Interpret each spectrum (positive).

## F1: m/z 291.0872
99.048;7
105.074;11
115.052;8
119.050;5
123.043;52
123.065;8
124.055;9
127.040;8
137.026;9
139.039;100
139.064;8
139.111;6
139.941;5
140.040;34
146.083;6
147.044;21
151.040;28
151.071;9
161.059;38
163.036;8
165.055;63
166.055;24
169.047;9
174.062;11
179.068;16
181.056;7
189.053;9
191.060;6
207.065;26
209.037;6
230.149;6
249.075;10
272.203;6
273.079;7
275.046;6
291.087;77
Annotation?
Formula C15H14O6, ion [M+H]+. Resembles epicatechin (Oc1cc(O)cc2c1CC(O)C(c1ccc(O)c(O)c1)O2) but not peak for peak; possibly an isomer. The spectrum does not separate it from 3`,4,4`,5,7-Pentahydroxyflavan (Oc1cc(O)c2c(c1)OC(c1ccc(O)c(O)c1)CC2O). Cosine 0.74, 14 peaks. RT = 2.0 min.
Annotated peaks: m/z 119.050 C8H7O+; m/z 123.043 C7H7O2+; m/z 139.039 C7H7O3+; m/z 147.044 C9H7O2+; m/z 151.040 C8H7O3+; m/z 161.059 C10H9O2+; m/z 165.055 C9H9O3+; m/z 189.053 C11H9O3+; m/z 207.065 C11H11O4+ loss of C4H4O2; m/z 249.075 C13H13O5+ loss of C2H2O; m/z 291.087 C15H15O6+ precursor

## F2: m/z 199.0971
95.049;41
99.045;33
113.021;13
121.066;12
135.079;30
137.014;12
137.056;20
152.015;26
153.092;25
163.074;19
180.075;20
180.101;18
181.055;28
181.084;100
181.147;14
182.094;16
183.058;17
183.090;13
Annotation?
Ion formula C10H15O4+; adduct and structure open. (p = 0.95). RT = 2.3 min.
Annotated peaks: m/z 95.049 C6H7O+; m/z 99.045 C5H7O2+; m/z 121.066 C8H9O+ loss of C2H6O3; m/z 135.079 C9H11O+ loss of CH2O2 + H2O; m/z 153.092 C9H13O2+ loss of CH2O2; m/z 163.074 C10H11O2+ loss of 2 H2O; m/z 181.084 C10H13O3+ loss of H2O
Ranked candidates for C10H14O4 [M+H]+: CC1OC(=O)C2=C(O)CCCC2C1O, p=0.14; CC1CC2C(=C(O)CCC2O)C(=O)O1, p=0.08; something else, p=0.78

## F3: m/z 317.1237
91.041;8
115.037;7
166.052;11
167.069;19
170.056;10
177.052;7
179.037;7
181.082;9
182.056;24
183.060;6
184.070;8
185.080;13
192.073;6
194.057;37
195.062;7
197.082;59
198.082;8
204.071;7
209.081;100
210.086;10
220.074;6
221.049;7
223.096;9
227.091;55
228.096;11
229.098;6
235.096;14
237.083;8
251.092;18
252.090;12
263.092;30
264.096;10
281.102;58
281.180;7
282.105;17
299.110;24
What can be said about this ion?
C14H21O8+; most likely C14H20O8 as [M+H]+. No structure assigned. (p = 0.97). RT = 2.3 min.
Annotated peaks: m/z 167.069 C9H11O3+; m/z 185.080 C9H13O4+; m/z 197.082 C10H13O4+; m/z 209.081 C11H13O4+; m/z 223.096 C12H15O4+ loss of C2H6O4; m/z 227.091 C11H15O5+ loss of C3H6O3; m/z 235.096 C13H15O4+ loss of CH6O4; m/z 251.092 C13H15O5+ loss of CH6O3; m/z 263.092 C14H15O5+ loss of 3 H2O; m/z 281.102 C14H17O6+ loss of 2 H2O; m/z 299.110 C14H19O7+ loss of H2O

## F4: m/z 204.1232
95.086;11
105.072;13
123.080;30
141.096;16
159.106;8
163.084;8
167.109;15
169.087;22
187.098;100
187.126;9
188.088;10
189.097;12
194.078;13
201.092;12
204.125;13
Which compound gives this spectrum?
C9H18NO4+; most likely C9H14O4 as [M+NH4]+. No structure assigned. (p = 0.93). RT = 2.4 min.
Annotated peaks: m/z 95.086 C7H11+; m/z 105.072 C8H9+ loss of CH9NO4; m/z 123.080 C8H11O+ loss of CH7NO3; m/z 169.087 C9H13O3+ loss of H2O + NH3; m/z 187.098 C9H15O4+ loss of NH3; m/z 204.125 C9H18NO4+ precursor
Ranked candidates for C9H14O4 [M+NH4]+: 5-(2-Methylpropyl)tetrahydro-2-oxo-3-furancarboxylic acid, CC(C)CC1CC(C(=O)O)C(=O)O1, p=0.12; 5-Butyltetrahydro-2-oxo-3-furancarboxylic acid, CCCCC1CC(C(=O)O)C(=O)O1, p=0.05; 3-(Carboxymethyl)-2,2-dimethylcyclobutanecarboxylic acid, CC1(C)C(CC(=O)O)CC1C(=O)O, p=0.03; 4-butyl-5-oxooxolane-2-carboxylic acid, CCCCC1CC(C(=O)O)OC1=O, p=0.03; something else, p=0.77

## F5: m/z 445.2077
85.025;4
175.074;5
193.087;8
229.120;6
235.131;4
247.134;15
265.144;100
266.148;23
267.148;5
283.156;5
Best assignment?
[M+H]+ of C21H32O10; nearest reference CC(C=CC1(O)C2(C)COC1(C)CC(OC1OC(CO)C(O)C(O)C1O)C2)=CC(=O)O, or a close isomer. Belongs to Prenol lipids. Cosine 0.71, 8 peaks. RT = 2.6 min.
Annotated peaks: m/z 193.087 C11H13O3+; m/z 229.120 C15H17O2+; m/z 235.131 C14H19O3+; m/z 247.134 C15H19O3+; m/z 265.144 C15H21O4+

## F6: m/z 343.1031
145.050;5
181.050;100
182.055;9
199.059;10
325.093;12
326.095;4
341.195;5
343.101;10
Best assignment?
Ion formula C15H19O9+; adduct and structure open. (p = 1.00). RT = 2.9 min.
Annotated peaks: m/z 145.050 C6H9O4+; m/z 181.050 C9H9O4+; m/z 199.059 C9H11O5+; m/z 325.093 C15H17O8+ loss of H2O; m/z 343.101 C15H19O9+ precursor

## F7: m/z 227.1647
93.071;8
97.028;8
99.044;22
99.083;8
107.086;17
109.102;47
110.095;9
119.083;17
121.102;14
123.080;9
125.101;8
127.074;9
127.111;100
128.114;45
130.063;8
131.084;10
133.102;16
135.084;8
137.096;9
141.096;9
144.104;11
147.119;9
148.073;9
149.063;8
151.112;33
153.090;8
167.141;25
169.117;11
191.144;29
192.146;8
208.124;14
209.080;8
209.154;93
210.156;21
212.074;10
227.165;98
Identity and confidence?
Ion formula C13H23O3+; adduct and structure open. (p = 0.98). RT = 3.0 min.
Annotated peaks: m/z 93.071 C7H9+; m/z 97.028 C5H5O2+; m/z 99.044 C5H7O2+; m/z 107.086 C8H11+; m/z 109.102 C8H13+; m/z 121.102 C9H13+; m/z 123.080 C8H11O+; m/z 127.074 C7H11O2+; m/z 127.111 C8H15O+; m/z 131.084 C10H11+ loss of C3H12O3; m/z 133.102 C10H13+ loss of C3H10O3; m/z 137.096 C9H13O+ loss of C4H10O2; m/z 151.112 C10H15O+ loss of C3H8O2; m/z 153.090 C9H13O2+ loss of C4H10O; m/z 167.141 C11H19O+ loss of C2H4O2; m/z 191.144 C13H19O+ loss of 2 H2O; m/z 209.154 C13H21O2+ loss of H2O; m/z 227.165 C13H23O3+ precursor

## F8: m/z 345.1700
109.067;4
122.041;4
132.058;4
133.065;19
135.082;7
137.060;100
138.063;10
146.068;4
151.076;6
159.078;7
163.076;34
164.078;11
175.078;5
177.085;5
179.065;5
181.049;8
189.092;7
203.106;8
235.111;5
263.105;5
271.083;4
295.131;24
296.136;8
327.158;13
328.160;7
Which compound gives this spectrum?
Ion formula C20H25O5+; adduct and structure open. Likely class: Dibenzylbutane lignans. (p = 1.00). RT = 3.0 min.
Annotated peaks: m/z 133.065 C9H9O+; m/z 135.082 C9H11O+; m/z 137.060 C8H9O2+; m/z 151.076 C9H11O2+; m/z 163.076 C10H11O2+; m/z 181.049 C9H9O4+; m/z 189.092 C12H13O2+; m/z 203.106 C13H15O2+; m/z 235.111 C17H15O+; m/z 263.105 C18H15O2+ loss of C2H10O3; m/z 295.131 C19H19O3+ loss of CH6O2; m/z 327.158 C20H23O4+ loss of H2O

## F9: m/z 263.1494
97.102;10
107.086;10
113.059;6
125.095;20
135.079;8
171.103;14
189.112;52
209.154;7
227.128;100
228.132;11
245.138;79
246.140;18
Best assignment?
C12H23O6+; most likely C12H22O6 as [M+H]+. No structure assigned. Likely class: Hydroxy acids and derivatives. (p = 0.97). RT = 3.0 min.
Annotated peaks: m/z 97.102 C7H13+; m/z 107.086 C8H11+; m/z 113.059 C6H9O2+; m/z 125.095 C8H13O+; m/z 135.079 C9H11O+; m/z 171.103 C9H15O3+ loss of C3H8O3; m/z 189.112 C9H17O4+ loss of C3H6O2; m/z 227.128 C12H19O4+ loss of 2 H2O; m/z 245.138 C12H21O5+ loss of H2O

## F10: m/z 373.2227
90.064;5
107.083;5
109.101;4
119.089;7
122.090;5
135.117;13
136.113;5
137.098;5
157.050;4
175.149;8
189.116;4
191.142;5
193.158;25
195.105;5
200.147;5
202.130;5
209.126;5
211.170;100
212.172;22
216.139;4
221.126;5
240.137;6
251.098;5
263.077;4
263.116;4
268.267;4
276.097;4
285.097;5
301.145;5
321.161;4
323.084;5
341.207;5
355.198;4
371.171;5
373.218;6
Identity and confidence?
C19H33O7+; most likely C19H32O7 as [M+H]+. No structure assigned. (p = 0.94). RT = 3.1 min.
Annotated peaks: m/z 109.101 C8H13+; m/z 135.117 C10H15+; m/z 157.050 C7H9O4+; m/z 175.149 C13H19+; m/z 191.142 C13H19O+; m/z 193.158 C13H21O+; m/z 211.170 C13H23O2+

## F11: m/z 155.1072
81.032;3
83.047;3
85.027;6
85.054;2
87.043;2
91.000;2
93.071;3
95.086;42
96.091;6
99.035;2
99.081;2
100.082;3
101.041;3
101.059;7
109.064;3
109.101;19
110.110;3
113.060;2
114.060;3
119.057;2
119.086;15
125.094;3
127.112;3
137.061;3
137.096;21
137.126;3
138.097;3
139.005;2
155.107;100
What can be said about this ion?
Ion formula C9H15O2+; adduct and structure open. (p = 1.00). RT = 3.6 min.
Annotated peaks: m/z 81.032 C5H5O+ loss of C4H10O; m/z 85.027 C4H5O2+ loss of C5H10; m/z 87.043 C4H7O2+ loss of C5H8; m/z 93.071 C7H9+ loss of C2H6O2; m/z 95.086 C7H11+ loss of C2H4O2; m/z 99.081 C6H11O+ loss of C3H4O; m/z 101.059 C5H9O2+ loss of C4H6; m/z 109.064 C7H9O+ loss of C2H6O; m/z 109.101 C8H13+ loss of CH2O2; m/z 113.060 C6H9O2+ loss of C3H6; m/z 119.086 C9H11+ loss of 2 H2O; m/z 127.112 C8H15O+ loss of CO; m/z 137.096 C9H13O+ loss of H2O; m/z 155.107 C9H15O2+ precursor

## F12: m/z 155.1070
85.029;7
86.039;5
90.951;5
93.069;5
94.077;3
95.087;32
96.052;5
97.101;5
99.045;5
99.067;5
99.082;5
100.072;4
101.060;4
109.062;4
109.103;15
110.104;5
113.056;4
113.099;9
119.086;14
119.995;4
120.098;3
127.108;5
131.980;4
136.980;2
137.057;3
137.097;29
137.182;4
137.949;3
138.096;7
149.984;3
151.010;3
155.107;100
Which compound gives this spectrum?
C9H15O2+; most likely C9H14O2 as [M+H]+. No structure assigned. Likely class: Lactones. (p = 0.93). RT = 3.7 min.
Annotated peaks: m/z 85.029 C4H5O2+ loss of C5H10; m/z 93.069 C7H9+ loss of C2H6O2; m/z 95.087 C7H11+ loss of C2H4O2; m/z 97.101 C7H13+ loss of C2H2O2; m/z 99.045 C5H7O2+ loss of C4H8; m/z 99.082 C6H11O+ loss of C3H4O; m/z 101.060 C5H9O2+ loss of C4H6; m/z 109.103 C8H13+ loss of CH2O2; m/z 119.086 C9H11+ loss of 2 H2O; m/z 137.097 C9H13O+ loss of H2O; m/z 155.107 C9H15O2+ precursor
Ranked candidates for C9H14O2 [M+H]+: Octahydrocoumarin, trans-(-)-, O=C1CCC2CCCCC2O1, p=0.33; 5-pent-1-enyloxolan-2-one, CCCC=CC1CCC(=O)O1, p=0.18; 5-(3-methylbut-1-enyl)oxolan-2-one, CC(C)C=CC1CCC(=O)O1, p=0.05; 5-(2,2-dimethylcyclopropyl)oxolan-2-one, CC1(C)CC1C1CCC(=O)O1, p=0.03; something else, p=0.41

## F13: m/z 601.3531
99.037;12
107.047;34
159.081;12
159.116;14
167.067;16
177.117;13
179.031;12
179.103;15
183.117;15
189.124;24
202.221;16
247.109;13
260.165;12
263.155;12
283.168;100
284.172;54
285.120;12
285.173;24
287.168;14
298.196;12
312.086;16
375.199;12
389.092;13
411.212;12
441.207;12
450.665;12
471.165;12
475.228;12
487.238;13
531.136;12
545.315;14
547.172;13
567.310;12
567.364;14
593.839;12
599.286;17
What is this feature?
Not annotated. RT = 4.3 min

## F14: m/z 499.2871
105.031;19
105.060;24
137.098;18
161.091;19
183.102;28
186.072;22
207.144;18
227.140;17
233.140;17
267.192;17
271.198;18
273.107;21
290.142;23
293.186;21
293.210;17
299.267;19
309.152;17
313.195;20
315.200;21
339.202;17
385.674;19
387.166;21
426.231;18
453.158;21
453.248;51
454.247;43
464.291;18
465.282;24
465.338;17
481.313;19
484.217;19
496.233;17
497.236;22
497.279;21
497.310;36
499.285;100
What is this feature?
Unknown. RT = 5.3 min

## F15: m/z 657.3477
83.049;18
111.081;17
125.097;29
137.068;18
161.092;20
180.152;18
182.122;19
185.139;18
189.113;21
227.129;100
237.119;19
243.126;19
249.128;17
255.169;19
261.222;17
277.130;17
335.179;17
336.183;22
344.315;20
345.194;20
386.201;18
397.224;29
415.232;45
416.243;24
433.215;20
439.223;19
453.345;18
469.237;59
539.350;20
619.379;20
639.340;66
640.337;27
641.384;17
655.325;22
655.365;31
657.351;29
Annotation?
Best formula C38H45FN4O5 as [M+H]+; not identified further. RT = 5.3 min.
Annotated peaks: m/z 83.049 C5H7O+; m/z 111.081 C7H11O+; m/z 125.097 C8H13O+; m/z 161.092 C6H13N2O3+; m/z 185.139 C8H17N4O+; m/z 237.119 C7H17N4O5+; m/z 336.183 C18H26NO5+; m/z 639.340 C38H44FN4O4+ loss of H2O; m/z 657.351 C38H46FN4O5+ precursor

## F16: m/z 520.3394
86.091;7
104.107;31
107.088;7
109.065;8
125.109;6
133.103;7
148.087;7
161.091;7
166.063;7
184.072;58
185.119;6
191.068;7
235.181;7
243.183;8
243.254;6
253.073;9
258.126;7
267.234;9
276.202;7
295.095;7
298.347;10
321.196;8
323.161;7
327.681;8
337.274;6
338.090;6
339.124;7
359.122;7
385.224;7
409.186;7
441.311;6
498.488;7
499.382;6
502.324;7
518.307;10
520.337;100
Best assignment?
lysophosphatidylcholine; LPC 18:2; C26H50NO7P; [M+H]+. RT = 5.7 min.
Annotated peaks: m/z 104.107 C5H14NO+; m/z 109.065 C7H9O+; m/z 133.103 C10H13+; m/z 184.072 C5H15NO4P+; m/z 185.119 C10H17O3+; m/z 267.234 C17H31O2+; m/z 295.095 C11H20O7P+; m/z 298.347 C20H44N+; m/z 323.161 C14H28O6P+; m/z 337.274 C21H37O3+; m/z 441.311 C25H46O4P+ loss of CH5NO3; m/z 502.324 C26H49NO6P+ loss of H2O; m/z 520.337 C26H51NO7P+ precursor

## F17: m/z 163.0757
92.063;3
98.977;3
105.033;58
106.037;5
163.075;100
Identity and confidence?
Ion formula C10H11O2+; adduct and structure open. May be an in-source fragment. (p = 1.00). RT = 6.1 min.
Annotated peaks: m/z 105.033 C7H5O+ loss of C3H6O; m/z 163.075 C10H11O2+ precursor

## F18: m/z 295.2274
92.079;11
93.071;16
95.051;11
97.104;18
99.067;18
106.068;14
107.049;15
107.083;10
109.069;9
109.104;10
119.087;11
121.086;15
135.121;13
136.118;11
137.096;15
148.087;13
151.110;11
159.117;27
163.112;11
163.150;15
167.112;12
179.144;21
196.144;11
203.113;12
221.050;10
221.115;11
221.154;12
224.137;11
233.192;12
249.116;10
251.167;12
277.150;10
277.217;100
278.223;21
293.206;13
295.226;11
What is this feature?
Ion formula C18H31O3+; adduct and structure open. (p = 0.98). RT = 6.1 min.
Annotated peaks: m/z 93.071 C7H9+; m/z 95.051 C6H7O+; m/z 107.049 C7H7O+; m/z 119.087 C9H11+; m/z 121.086 C5H13O3+; m/z 137.096 C9H13O+; m/z 151.110 C10H15O+; m/z 159.117 C12H15+; m/z 163.112 C11H15O+; m/z 179.144 C12H19O+; m/z 221.154 C14H21O2+ loss of C4H10O; m/z 233.192 C16H25O+ loss of C2H6O2; m/z 251.167 C15H23O3+ loss of C3H8; m/z 277.217 C18H29O2+ loss of H2O; m/z 295.226 C18H31O3+ precursor

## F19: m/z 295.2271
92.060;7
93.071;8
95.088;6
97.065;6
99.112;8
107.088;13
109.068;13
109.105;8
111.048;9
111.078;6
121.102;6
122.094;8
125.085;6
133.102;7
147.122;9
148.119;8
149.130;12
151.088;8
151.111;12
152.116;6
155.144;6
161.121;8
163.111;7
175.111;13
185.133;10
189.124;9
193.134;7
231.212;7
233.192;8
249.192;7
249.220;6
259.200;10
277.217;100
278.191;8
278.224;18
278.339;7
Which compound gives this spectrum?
Ion formula C18H31O3+; adduct and structure open. (p = 1.00). RT = 6.1 min.
Annotated peaks: m/z 93.071 C7H9+; m/z 97.065 C6H9O+; m/z 121.102 C9H13+; m/z 133.102 C10H13+; m/z 151.111 C10H15O+; m/z 155.144 C10H19O+; m/z 163.111 C11H15O+; m/z 231.212 C17H27+ loss of CH2O2 + H2O; m/z 233.192 C16H25O+ loss of C2H6O2; m/z 249.220 C17H29O+ loss of CH2O2; m/z 277.217 C18H29O2+ loss of H2O

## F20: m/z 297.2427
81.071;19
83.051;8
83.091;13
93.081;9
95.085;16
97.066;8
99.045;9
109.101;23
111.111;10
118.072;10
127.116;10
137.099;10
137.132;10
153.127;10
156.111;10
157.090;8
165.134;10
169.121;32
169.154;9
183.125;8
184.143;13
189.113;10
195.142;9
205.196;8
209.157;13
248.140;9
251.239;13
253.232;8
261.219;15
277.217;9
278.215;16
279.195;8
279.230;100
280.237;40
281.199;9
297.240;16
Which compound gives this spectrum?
Ion formula C18H33O3+; adduct and structure open. (p = 0.94). RT = 6.3 min.
Annotated peaks: m/z 81.071 C6H9+; m/z 83.051 C5H7O+; m/z 95.085 C7H11+; m/z 97.066 C6H9O+; m/z 99.045 C5H7O2+; m/z 109.101 C8H13+; m/z 137.132 C10H17+; m/z 153.127 C10H17O+; m/z 169.121 C10H17O2+; m/z 205.196 C15H25+ loss of C3H8O3; m/z 251.239 C17H31O+ loss of CH2O2; m/z 261.219 C18H29O+ loss of 2 H2O; m/z 279.230 C18H31O2+ loss of H2O; m/z 297.240 C18H33O3+ precursor

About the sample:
Mass spectrometer: maXis
Method: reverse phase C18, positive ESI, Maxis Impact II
Run type: blank
Data set: Lululemon clothes study
Tags: clothes, beauty
Repository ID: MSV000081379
